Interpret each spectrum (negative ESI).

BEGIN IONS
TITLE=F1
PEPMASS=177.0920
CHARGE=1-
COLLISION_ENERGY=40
63.9624 2
89.0396 2 C7H5- loss of C4H8O2
105.0713 2 C8H9- loss of C3H4O2
131.0874 2 C10H11- loss of CH2O2
133.0295 13 C8H5O2- loss of C3H8
133.0661 2 C9H9O- loss of C2H4O
133.1020 16 C10H13- loss of CO2
177.0921 100 C11H13O2- (precursor)
END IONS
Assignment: Composition C11H13O2-; not identified further. Eluted at 33 s.

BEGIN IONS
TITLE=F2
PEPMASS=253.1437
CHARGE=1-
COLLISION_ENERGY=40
59.0139 26 C2H3O2-
94.0025 2
171.1392 100 C10H19O2- loss of C4H2O2
201.0715 18
202.0788 71
203.0868 62
209.1549 38 C13H21O2- loss of CO2
229.0846 2
END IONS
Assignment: Composition C14H21O4-; not identified further. Eluted at 28 s.

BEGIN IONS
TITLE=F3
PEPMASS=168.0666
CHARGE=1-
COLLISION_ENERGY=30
107.0378 3
108.0455 11 C6H6NO- loss of C2H4O2
110.0615 2
121.0534 7
122.0613 47 C7H8NO- loss of CH2O2
132.8675 1
135.0328 3
138.0561 17 C7H8NO2- loss of CH2O
150.0562 100 C8H8NO2- loss of H2O
166.0511 26
168.0668 50 C8H10NO3- (precursor)
END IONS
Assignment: Neutral formula C8H11NO3 ([M-H]-); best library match pyridoxine, SMILES n1cc(CO)c(CO)c(O)c1C. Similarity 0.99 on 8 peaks. Eluted at 62 s.

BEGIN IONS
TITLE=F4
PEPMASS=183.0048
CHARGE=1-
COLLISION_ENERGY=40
95.0138 7 C5H3O2- loss of CN2O3
109.0168 13 C5H3NO2-•
123.0087 18
137.0119 14
153.0067 16
183.0046 100 C6H3N2O5- (precursor)
END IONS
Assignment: C6H4N2O5, seen as [M-H]-. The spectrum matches 2,4-Dinitrophenol, O=[N+]([O-])c1ccc(O)c([N+](=O)[O-])c1 (MSI level 2). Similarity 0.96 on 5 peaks. Eluted at 28 s.

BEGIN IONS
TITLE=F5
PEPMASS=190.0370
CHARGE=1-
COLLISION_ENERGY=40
119.0367 37 C5H3N4- loss of C2HNO2
130.8689 14
147.0314 89
190.0374 100 C7H4N5O2- (precursor)
END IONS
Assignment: Likely formula C7H5N5O2 ([M-H]-, ion C7H4N5O2-). Eluted at 86 s.
Structure candidates for C7H5N5O2 [M-H]-, most likely first: 2-amino-4-oxo-1H-pteridine-6-carbaldehyde, Nc1nc(=O)c2nc(C=O)cnc2[nH]1, p=0.22; not listed, p=0.78

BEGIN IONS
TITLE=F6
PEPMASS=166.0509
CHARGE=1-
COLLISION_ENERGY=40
52.9164 2
60.0686 3
79.9574 5
80.9170 3
92.0507 3 C6H6N- loss of C2H2O3
108.0454 100 C6H6NO- loss of C2H2O2
123.0338 3
136.0411 11 C7H6NO2- loss of CH2O
138.0560 87 C7H8NO2- loss of CO
166.0509 69 C8H8NO3- (precursor)
END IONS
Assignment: [M-H]- of Pyridoxal (C8H9NO3); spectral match. Cc1ncc(CO)c(C=O)c1O. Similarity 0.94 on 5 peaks. Eluted at 55 s.

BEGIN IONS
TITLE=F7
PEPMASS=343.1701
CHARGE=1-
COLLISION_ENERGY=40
106.0423 48 C7H6O-•
119.0503 61 C8H7O-
183.0818 26 C13H11O-
195.0820 6 C14H11O-
201.0711 28
202.0788 100
203.0867 93
211.1131 40 C15H15O-
223.1139 15 C16H15O-
343.1689 64 C24H23O2- (precursor)
END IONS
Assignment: Formula only (level 4): C24H24O2, [M-H]-. Eluted at 21 s.

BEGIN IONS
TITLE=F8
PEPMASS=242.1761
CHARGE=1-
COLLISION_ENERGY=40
94.0295 1
181.1389 1
181.1598 22 C12H21O- loss of CH3NO2
198.1860 2 C12H24NO- loss of CO2
201.0717 4
202.0788 12
203.0867 13
224.1658 6 C13H22NO2- loss of H2O
225.1496 41 C13H21O3- loss of NH3
242.1761 100 C13H24NO3- (precursor)
END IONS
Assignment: Likely formula C13H25NO3 ([M-H]-, ion C13H24NO3-). Class: Fatty Acyls. Eluted at 34 s.
Structure candidates for C13H25NO3 [M-H]-, most likely first: 13-amino-13-oxotridecanoic acid, NC(=O)CCCCCCCCCCCC(=O)O (in silico), p=0.18; not listed, p=0.82

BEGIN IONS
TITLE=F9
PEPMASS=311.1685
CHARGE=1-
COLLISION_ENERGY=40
79.9576 1
119.0506 1
170.0043 1
183.0123 40 C8H7O3S-
184.0200 2
197.0279 1
201.0719 1
202.0788 2
203.0867 2
225.0580 1
239.0739 1
311.1689 100 C17H27O3S- (precursor)
END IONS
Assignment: Likely formula C17H28O3S ([M-H]-, ion C17H27O3S-). Class: Benzene and substituted derivatives. Eluted at 22 s.
Structure candidates for C17H28O3S [M-H]-, most likely first: 4-undecan-3-ylbenzenesulfonic acid, CCCCCCCCC(CC)c1ccc(S(=O)(=O)O)cc1, p=0.13; 4-undecan-6-ylbenzenesulfonic acid, CCCCCC(CCCCC)c1ccc(S(=O)(=O)O)cc1, p=0.11; C11-LAS, CCCCCCC(CCCC)c1ccc(S(=O)(=O)O)cc1, p=0.07; 4-undecan-2-ylbenzenesulfonic acid, CCCCCCCCCC(C)c1ccc(S(=O)(=O)O)cc1, p=0.07; not listed, p=0.62

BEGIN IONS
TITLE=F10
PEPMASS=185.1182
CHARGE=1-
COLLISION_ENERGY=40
57.0347 8 C3H5O-
59.0138 43 C2H3O2-
62.0474 5
73.0297 7 C3H5O2-
86.0552 6
125.0970 10 C8H13O- loss of C2H4O2
141.1291 16 C9H17O- loss of CO2
167.1080 14 C10H15O2- loss of H2O
185.1186 100 C10H17O3- (precursor)
END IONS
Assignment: Composition C10H17O3-; not identified further. Eluted at 36 s.

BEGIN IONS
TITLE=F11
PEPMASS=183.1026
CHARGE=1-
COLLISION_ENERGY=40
57.0347 75 C3H5O-
129.1067 14
137.0973 22 C9H13O- loss of CH2O2
139.1134 50 C9H15O- loss of CO2
183.1025 100 C10H15O3- (precursor)
END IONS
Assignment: Composition C10H15O3-; not identified further. Eluted at 46 s.

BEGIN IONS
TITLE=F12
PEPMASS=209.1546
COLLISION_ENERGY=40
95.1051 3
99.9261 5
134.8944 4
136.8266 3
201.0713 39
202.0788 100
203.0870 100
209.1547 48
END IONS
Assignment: No confident match or formula. Eluted at 81 s.

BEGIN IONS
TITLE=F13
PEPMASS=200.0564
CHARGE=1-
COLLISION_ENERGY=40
50.9234 16
61.9884 28
71.9679 14
82.0301 77 C4H4NO-
110.0250 100 C5H4NO2- loss of C3H6O3
140.1182 14
154.9660 15
END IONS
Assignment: Composition C8H10NO5-; not identified further. Eluted at 82 s.

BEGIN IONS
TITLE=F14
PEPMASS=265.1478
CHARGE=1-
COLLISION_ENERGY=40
79.9574 1
96.9602 98 HO4S-
201.0713 2
202.0788 5
203.0870 5
265.1482 100 C12H25O4S- (precursor)
END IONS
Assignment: Likely formula C12H26O4S ([M-H]-, ion C12H25O4S-). Eluted at 23 s.
Structure candidates for C12H26O4S [M-H]-, most likely first: Dodecyl sulfate, CCCCCCCCCCCCOS(=O)(=O)O, p=0.30; 10-methylundecyl hydrogen sulfate, CC(C)CCCCCCCCCOS(=O)(=O)O, p=0.05; 4-methylundecyl hydrogen sulfate, CCCCCCCC(C)CCCOS(=O)(=O)O, p=0.04; 7-methylundecyl hydrogen sulfate, CCCCC(C)CCCCCCOS(=O)(=O)O, p=0.04; not listed, p=0.57

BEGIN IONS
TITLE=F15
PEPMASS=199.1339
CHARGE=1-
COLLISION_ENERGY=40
57.0346 15 C3H5O-
59.0139 19 C2H3O2-
71.0502 8 C4H7O-
72.9563 2
73.0295 8 C3H5O2-
85.0658 4 C5H9O-
87.0451 4 C4H7O2-
99.0817 2 C6H11O-
113.0974 4 C7H13O- loss of C4H6O2
115.0765 3 C6H11O2- loss of C5H8O
116.9287 3
127.1131 4 C8H15O- loss of C3H4O2
129.0922 7 C7H13O2- loss of C4H6O
139.1128 7 C9H15O- loss of C2H4O2
155.1438 21 C10H19O- loss of CO2
159.8009 2
181.1237 12 C11H17O2- loss of H2O
199.1340 100 C11H19O3- (precursor)
END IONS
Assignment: Composition C11H19O3-; not identified further. Eluted at 32 s.

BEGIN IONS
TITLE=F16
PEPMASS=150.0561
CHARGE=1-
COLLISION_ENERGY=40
92.0509 1
107.0374 8 C6H5NO-•
110.0609 5
121.0533 13 C7H7NO-•
122.0611 48 C7H8NO- loss of CO
126.0315 1
133.0155 4
135.0327 5 C7H5NO2-•
150.0560 100 C8H8NO2- (precursor)
END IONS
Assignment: Composition C8H8NO2-; not identified further. Eluted at 61 s.

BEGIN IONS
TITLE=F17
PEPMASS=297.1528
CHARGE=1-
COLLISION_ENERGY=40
79.9577 1
149.0099 1
170.0040 1
183.0122 36 C8H7O3S-
184.0198 4 C8H8O3S-•
197.0284 2 C9H9O3S-
198.0359 1
201.0715 1
202.0788 3
203.0871 3
279.2328 1
297.1531 100 C16H25O3S- (precursor)
END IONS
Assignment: Likely formula C16H26O3S ([M-H]-, ion C16H25O3S-). Eluted at 23 s.
Structure candidates for C16H26O3S [M-H]-, most likely first: 4-decan-3-ylbenzenesulfonic acid, CCCCCCCC(CC)c1ccc(S(=O)(=O)O)cc1, p=0.19; 4-decan-2-ylbenzenesulfonic acid, CCCCCCCCC(C)c1ccc(S(=O)(=O)O)cc1, p=0.07; 4-decylbenzenesulfonic acid, CCCCCCCCCCc1ccc(S(=O)(=O)O)cc1, p=0.05; 4-decan-5-ylbenzenesulfonic acid, CCCCCC(CCCC)c1ccc(S(=O)(=O)O)cc1, p=0.04; C10-LAS, CCCCCCC(CCC)c1ccc(S(=O)(=O)O)cc1, p=0.04; not listed, p=0.61

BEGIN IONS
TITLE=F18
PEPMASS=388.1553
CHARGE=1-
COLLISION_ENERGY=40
121.0298 1
134.0373 2
151.0275 7
164.0354 100 C8H6NO3-
198.0680 2
201.0710 7
202.0788 19
203.0868 19
227.0588 2
228.0669 15 C13H10NO3-
240.0662 5 C14H10NO3-
256.0991 3
264.0675 2
266.0840 1
266.1178 1
268.0970 1
370.1442 1
388.1558 81 C24H22NO4- (precursor)
END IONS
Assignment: Likely formula C24H23NO4 ([M-H]-, ion C24H22NO4-). Eluted at 21 s.

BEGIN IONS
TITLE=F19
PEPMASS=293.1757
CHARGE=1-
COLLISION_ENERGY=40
59.0141 5 C2H3O2-
71.0140 7 C3H3O2-
79.9576 3
95.0090 2
96.9601 17
136.0897 5
177.0918 5 C11H13O2-
192.1160 9
193.1597 15 C13H21O-
201.0720 11
202.0788 50
203.0870 46
205.1235 4
211.1697 3
218.0930 3
220.1470 51 C14H20O2-•
220.1740 3
221.1548 100 C14H21O2- loss of C3H4O2
236.1053 71 C13H16O4-•
236.1358 3
249.1870 5 C16H25O2- loss of CO2
293.1782 31 C17H25O4- (precursor)
END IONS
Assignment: Tentative composition C17H25O4-. Eluted at 28 s.

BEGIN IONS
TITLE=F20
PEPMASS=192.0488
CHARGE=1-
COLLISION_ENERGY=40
59.0138 2
71.9913 9 C2H2NS-
74.0070 100 C2H4NS-
117.0343 2
192.0489 3 C10H10NOS- (precursor)
END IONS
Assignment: Likely formula C10H11NOS ([M-H]-, ion C10H10NOS-). Eluted at 34 s.
Structure candidates for C10H11NOS [M-H]-, most likely first: N-ethanethioyl-2-phenylacetamide, CC(=S)NC(=O)Cc1ccccc1, p=0.20; O=C(Cc1ccccc1)NC=CS (in silico), p=0.10; not listed, p=0.70

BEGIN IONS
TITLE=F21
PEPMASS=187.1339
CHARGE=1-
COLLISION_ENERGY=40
59.0138 100 C2H3O2-
73.0295 11 C3H5O2-
79.9574 1
83.0504 1
87.0450 1
95.9524 3
101.0612 1
107.0507 4
111.0820 3
125.0611 1
129.0922 4
141.1288 3
143.1076 1
187.1341 25 C10H19O3- (precursor)
END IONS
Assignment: Composition C10H19O3-; not identified further. Eluted at 33 s.

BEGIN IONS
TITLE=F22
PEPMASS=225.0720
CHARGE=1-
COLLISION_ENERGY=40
74.9908 2
78.9590 8 O3P-
94.9362 100
95.9441 1
111.9391 3
169.0094 11 C4H10O3PS- loss of C4H8
181.1606 2
201.0715 4
202.0788 10
203.0866 11
225.0719 83 C8H18O3PS- (precursor)
END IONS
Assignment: Likely formula C8H19O3PS ([M-H]-, ion C8H18O3PS-). Eluted at 27 s.
Structure candidates for C8H19O3PS [M-H]-, most likely first: CCCCOP(O)(=S)OCCCC, p=0.44; CC(C)COP(O)(=S)OCC(C)C, p=0.06; not listed, p=0.50

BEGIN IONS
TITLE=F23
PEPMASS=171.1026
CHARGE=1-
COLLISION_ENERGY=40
57.0346 9 C3H5O-
59.0139 34 C2H3O2-
69.0351 5 C4H5O-
71.0504 5 C4H7O-
73.0298 6 C3H5O2- loss of C6H10O
85.0661 4 C5H9O- loss of C4H6O2
101.0608 6 C5H9O2- loss of C4H6O
111.0819 11 C7H11O- loss of C2H4O2
125.8915 5
127.1131 13 C8H15O- loss of CO2
133.0975 4
153.0917 8 C9H13O2- loss of H2O
171.1026 100 C9H15O3- (precursor)
END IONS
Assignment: Composition C9H15O3-; not identified further. Eluted at 46 s.

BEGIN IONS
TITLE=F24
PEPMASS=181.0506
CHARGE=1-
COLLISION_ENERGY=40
71.0139 78 C3H3O2-
99.9260 16
115.0039 100 C4H3O4- loss of C5H6
137.0610 6 C8H9O2- loss of CO2
147.8867 5
154.1359 6
181.0506 36 C9H9O4- (precursor)
END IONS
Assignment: Likely formula C9H10O4 ([M-H]-, ion C9H9O4-). Eluted at 79 s.
Structure candidates for C9H10O4 [M-H]-, most likely first: O=C(O)C1C2C=CC(C2)C1C(=O)O, p=0.22; not listed, p=0.78

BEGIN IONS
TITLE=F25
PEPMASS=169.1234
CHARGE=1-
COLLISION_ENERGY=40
95.8929 1
125.0966 2 C8H13O- loss of C2H4O
169.1234 100 C10H17O2- (precursor)
END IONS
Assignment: Composition C10H17O2-; not identified further. This ion alone may not settle the call. Eluted at 29 s.

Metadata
Acquired on: Thermo Orbitrap Exploris 120
Run type: pooled QC
Sample: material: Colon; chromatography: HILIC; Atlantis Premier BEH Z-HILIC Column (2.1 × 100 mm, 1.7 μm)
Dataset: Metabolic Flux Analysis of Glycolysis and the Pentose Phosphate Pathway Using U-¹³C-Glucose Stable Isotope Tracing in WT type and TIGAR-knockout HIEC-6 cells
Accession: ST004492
